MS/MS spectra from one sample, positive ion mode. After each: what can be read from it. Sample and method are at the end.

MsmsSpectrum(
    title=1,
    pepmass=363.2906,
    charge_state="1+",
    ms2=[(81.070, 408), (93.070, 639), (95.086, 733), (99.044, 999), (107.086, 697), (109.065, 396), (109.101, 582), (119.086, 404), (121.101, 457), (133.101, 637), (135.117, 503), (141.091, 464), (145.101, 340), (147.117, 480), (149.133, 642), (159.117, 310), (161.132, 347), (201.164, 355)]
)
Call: Tentative composition C23H39O3+. RT = 4.5 min

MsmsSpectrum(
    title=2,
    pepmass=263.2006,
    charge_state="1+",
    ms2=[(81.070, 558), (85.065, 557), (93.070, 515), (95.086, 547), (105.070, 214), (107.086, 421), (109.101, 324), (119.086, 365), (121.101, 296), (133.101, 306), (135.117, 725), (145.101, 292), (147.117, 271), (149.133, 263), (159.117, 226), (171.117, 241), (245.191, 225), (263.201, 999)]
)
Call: The ion is C17H27O2+. RT = 5.0 min

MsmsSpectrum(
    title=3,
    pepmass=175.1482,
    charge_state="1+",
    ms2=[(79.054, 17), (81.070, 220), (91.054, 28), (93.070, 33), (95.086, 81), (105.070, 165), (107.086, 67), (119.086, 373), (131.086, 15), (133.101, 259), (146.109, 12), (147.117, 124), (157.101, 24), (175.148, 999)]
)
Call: The ion is C13H19+. RT = 4.7 min

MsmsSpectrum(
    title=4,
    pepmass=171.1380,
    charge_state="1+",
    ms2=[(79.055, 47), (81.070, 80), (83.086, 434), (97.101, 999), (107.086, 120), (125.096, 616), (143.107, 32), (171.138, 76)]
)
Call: The ion is C10H19O2+. Likely class: Fatty Acyls. RT = 4.3 min

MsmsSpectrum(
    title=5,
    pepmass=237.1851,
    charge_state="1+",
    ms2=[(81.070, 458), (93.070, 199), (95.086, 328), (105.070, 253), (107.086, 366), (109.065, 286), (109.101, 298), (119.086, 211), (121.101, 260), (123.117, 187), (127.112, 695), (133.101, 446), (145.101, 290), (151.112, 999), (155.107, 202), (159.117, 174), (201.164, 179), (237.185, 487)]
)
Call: C15H25O2+; most likely C15H24O2 as [M+H]+. No structure assigned. RT = 4.9 min

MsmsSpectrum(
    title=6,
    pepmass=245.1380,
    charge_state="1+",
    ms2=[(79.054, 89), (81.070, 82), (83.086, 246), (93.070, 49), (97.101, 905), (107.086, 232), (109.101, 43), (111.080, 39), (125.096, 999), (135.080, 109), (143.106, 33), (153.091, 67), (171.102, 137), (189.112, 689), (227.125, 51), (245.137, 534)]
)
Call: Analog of Diethyl 2-methyl-3-oxosuccinate (CCOC(=O)C(=O)C(C)C(=O)OCC); mass difference +42.0470, +C3H6. Ion C12H21O5+, neutral C12H20O5. The formula is firmer than the structure. RT = 4.3 min

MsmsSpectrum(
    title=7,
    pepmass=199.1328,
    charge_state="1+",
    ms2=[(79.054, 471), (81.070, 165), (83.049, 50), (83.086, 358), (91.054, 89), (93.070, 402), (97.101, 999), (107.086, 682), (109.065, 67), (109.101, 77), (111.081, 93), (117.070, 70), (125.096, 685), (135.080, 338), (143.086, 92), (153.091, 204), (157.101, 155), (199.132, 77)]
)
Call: The ion is C11H19O3+. RT = 4.3 min.
Ranked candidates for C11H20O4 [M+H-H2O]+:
  azelaic acid monoethyl ester, CCOC(=O)CCCCCCCC(=O)O 30%
  not listed 70%

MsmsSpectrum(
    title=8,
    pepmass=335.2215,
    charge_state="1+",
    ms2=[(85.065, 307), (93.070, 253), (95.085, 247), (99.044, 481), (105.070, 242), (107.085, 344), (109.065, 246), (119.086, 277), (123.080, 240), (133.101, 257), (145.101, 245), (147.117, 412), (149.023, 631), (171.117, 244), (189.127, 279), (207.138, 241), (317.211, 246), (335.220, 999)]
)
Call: The ion is C20H31O4+. RT = 4.3 min

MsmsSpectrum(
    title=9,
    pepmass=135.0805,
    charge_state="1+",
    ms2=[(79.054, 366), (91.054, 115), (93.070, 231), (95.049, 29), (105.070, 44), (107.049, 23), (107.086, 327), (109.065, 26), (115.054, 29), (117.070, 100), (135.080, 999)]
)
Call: The ion is C9H11O+. May be an in-source fragment. RT = 4.3 min

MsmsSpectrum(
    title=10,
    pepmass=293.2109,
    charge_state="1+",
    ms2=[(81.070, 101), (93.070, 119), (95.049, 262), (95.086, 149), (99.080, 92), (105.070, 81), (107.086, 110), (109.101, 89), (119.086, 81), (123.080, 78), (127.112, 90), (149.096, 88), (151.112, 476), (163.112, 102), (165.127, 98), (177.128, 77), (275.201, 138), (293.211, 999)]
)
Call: The ion is C18H29O3+. RT = 4.4 min

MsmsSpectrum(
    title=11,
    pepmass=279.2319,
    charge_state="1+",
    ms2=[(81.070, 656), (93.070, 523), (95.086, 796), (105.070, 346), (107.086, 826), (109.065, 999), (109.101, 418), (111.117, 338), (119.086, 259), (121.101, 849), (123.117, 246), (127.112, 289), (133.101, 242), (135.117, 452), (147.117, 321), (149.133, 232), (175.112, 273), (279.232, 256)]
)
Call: The ion is C18H31O2+. RT = 5.0 min

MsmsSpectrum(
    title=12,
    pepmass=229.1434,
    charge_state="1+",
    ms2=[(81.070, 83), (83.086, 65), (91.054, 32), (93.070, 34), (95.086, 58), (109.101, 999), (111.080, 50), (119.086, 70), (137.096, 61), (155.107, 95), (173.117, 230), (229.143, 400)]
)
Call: The ion is C12H21O4+. RT = 4.4 min

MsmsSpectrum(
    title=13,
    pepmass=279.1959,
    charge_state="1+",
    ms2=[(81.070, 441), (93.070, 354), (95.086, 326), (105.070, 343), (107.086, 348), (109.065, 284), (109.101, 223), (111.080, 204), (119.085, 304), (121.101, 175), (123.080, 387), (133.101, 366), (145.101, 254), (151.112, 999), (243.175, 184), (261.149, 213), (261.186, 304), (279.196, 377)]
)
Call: The ion is C17H27O3+. RT = 4.3 min

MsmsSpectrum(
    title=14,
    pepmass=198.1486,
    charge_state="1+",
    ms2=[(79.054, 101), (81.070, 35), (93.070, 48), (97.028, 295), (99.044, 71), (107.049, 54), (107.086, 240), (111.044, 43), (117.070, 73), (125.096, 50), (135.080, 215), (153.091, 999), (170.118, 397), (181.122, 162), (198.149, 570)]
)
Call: The ion is C11H20NO2+. RT = 4.3 min

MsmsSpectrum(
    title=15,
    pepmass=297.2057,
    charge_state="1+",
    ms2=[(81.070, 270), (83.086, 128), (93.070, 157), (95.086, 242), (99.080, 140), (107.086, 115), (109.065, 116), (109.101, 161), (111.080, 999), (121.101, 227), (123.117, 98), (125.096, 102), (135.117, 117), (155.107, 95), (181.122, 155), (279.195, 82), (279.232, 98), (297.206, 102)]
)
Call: The ion is C17H29O4+. RT = 4.9 min

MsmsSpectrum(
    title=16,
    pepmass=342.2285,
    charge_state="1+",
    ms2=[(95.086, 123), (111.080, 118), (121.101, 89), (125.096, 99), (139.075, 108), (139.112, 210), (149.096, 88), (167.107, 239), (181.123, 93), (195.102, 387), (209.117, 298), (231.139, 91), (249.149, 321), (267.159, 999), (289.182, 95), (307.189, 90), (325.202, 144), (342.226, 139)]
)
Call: C18H32NO5+; most likely C18H28O5 as [M+NH4]+. No structure assigned. RT = 4.4 min

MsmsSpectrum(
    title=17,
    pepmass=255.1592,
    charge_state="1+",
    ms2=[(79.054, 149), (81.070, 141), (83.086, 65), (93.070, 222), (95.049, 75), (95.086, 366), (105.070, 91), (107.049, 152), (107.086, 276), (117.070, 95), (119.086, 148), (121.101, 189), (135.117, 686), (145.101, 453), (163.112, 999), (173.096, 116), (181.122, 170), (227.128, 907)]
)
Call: C14H23O4+; most likely C14H22O4 as [M+H]+. No structure assigned. RT = 4.9 min

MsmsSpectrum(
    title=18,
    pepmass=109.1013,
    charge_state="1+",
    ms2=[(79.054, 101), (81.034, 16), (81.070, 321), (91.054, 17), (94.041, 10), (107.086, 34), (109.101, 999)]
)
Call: The ion is C8H13+. RT = 4.4 min

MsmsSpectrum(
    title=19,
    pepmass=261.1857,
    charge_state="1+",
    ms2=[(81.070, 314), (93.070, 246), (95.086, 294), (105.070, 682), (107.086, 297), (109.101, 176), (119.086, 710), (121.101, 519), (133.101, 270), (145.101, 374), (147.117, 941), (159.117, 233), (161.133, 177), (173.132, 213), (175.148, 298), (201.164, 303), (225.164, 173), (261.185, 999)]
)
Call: The ion is C17H25O2+. RT = 4.8 min

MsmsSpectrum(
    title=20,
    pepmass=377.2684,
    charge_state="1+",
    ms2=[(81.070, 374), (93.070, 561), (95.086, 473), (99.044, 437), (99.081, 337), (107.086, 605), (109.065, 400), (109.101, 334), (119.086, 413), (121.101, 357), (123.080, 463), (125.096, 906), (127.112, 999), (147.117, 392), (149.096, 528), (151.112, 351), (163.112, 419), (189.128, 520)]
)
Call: Level 4: C23H37O4+. RT = 4.5 min

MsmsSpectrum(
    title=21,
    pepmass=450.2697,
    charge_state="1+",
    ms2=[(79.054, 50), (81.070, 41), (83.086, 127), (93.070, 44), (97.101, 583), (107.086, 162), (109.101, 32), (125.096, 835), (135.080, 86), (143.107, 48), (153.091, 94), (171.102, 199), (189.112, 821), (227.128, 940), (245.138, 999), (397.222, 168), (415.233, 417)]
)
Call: Tentative composition C21H40NO9+. RT = 4.3 min

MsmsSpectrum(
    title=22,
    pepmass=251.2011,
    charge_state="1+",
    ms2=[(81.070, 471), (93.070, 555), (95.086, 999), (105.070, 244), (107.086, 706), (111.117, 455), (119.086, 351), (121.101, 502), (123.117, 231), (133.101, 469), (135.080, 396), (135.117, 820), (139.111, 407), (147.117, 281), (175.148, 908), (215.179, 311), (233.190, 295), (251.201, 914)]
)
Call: C16H27O2+; most likely C16H26O2 as [M+H]+. No structure assigned. RT = 5.1 min

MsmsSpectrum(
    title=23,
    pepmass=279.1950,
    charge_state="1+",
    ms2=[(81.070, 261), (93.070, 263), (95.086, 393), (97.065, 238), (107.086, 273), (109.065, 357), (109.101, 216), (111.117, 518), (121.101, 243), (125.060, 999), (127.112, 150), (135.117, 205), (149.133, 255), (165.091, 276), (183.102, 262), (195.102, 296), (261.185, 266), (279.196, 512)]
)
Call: The ion is C17H27O3+. RT = 4.9 min

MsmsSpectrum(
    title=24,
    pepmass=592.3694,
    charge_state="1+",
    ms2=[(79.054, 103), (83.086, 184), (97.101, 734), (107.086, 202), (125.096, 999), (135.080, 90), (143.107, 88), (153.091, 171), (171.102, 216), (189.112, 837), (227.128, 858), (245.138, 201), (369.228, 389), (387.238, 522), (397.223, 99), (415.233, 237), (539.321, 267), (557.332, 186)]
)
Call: C29H54NO11+; most likely C29H50O11 as [M+NH4]+. No structure assigned. RT = 5.1 min

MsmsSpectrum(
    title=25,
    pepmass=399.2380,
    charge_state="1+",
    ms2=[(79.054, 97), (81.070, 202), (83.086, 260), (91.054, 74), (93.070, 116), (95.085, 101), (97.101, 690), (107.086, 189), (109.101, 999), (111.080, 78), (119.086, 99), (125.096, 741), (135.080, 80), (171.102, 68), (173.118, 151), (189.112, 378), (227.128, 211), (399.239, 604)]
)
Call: The ion is C21H35O7+. RT = 4.7 min

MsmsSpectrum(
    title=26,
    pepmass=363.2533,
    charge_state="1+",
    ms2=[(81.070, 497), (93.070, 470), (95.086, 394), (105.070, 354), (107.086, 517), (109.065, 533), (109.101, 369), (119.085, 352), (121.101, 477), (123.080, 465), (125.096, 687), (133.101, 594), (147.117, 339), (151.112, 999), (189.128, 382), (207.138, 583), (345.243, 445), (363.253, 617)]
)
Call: The ion is C22H35O4+. RT = 5.0 min

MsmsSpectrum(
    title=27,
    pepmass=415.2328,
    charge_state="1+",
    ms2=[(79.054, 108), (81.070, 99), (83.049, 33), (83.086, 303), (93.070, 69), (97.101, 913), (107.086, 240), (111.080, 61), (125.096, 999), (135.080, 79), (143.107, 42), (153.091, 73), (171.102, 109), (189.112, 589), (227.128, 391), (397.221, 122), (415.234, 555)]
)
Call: The ion is C21H35O8+. RT = 4.4 min

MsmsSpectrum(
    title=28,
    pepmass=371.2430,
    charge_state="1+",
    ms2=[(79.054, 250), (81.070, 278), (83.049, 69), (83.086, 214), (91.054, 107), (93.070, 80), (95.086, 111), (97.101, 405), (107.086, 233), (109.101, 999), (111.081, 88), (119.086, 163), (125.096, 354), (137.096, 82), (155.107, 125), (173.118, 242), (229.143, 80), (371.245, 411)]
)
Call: The ion is C20H35O6+. Another ion of the same compound would help confirm this. RT = 4.4 min

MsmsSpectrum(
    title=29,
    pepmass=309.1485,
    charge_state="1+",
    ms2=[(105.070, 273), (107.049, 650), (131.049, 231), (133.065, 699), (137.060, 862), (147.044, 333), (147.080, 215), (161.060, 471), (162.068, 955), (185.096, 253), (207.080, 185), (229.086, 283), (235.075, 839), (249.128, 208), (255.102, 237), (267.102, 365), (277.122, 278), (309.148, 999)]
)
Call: The ion is C20H21O3+. RT = 4.8 min

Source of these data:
Species named by the depositors: Homo sapiens
Acquired on: Q Exactive
Preparation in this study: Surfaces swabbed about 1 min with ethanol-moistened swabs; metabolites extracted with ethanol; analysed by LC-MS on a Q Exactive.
Material: surface swab
Setting: house
Extract: ethanol
Dataset: Homechem LCMS data
